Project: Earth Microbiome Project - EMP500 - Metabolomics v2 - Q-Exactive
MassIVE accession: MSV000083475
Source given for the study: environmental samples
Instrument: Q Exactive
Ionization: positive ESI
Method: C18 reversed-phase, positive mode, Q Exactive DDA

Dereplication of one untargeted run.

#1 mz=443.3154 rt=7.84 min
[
443.316 1000 C28H43O4+ precursor
69.070 457 C5H9+
83.086 147 C6H11+
81.070 120 C6H9+
233.154 119 C15H21O2+
425.303 108
57.070 100 C4H9+
161.096 95 C11H13O+
93.070 93 C7H9+
147.117 91
]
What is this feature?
The ion is C28H43O4+.

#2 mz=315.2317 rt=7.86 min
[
315.232 1000 C21H31O2+ precursor
69.070 689 C5H9+
149.132 478 C11H17+
107.085 232 C8H11+
93.070 229 C7H9+
83.086 223 C6H11+
95.086 172 C7H11+
121.101 162
57.070 149 C4H9+
81.070 108 C6H9+
]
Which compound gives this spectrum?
The ion is C21H31O2+.

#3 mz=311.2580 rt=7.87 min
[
183.138 1000 C11H19O2+
141.127 895 C9H17O+
71.086 790 C5H11+
81.070 680 C6H9+
279.232 656 C18H31O2+ (CH4O lost)
57.070 651 C4H9+
95.085 460 C7H11+
121.101 458
67.055 352 C5H7+
69.070 287 C5H9+
]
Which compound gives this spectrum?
The ion is C19H35O3+.

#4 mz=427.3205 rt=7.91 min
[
69.070 1000 C5H9+
81.070 536 C6H9+
427.323 516 C28H43O3+ precursor
83.086 342 C6H11+
409.311 320 C28H41O2+ (H2O lost)
95.085 255 C7H11+
107.085 176 C8H11+
267.174 171 C19H23O+
57.070 167 C4H9+
109.101 167 C8H13+
]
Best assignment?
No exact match. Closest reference: Ergosterol peroxide, CC(C)C(C)C=CC(C)C1CCC2C1(C)CCC1C23C=CC2(CC(O)CCC12C)OO3 ([M+H]+ 429.3363), shifted by -2.0157 (-H2). So [M+H]+ of C28H42O3. The scaffold is a hypothesis.

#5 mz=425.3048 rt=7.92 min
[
425.306 1000 C28H41O3+ precursor
69.070 704 C5H9+
407.295 324 C28H39O2+ (H2O lost)
83.086 282 C6H11+
81.070 212 C6H9+
367.262 175 C25H35O2+ (C3H6O lost)
107.086 147 C8H11+
95.086 142 C7H11+
283.169 138 C19H23O2+
57.070 122 C4H9+
]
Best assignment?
The ion is C28H41O3+.
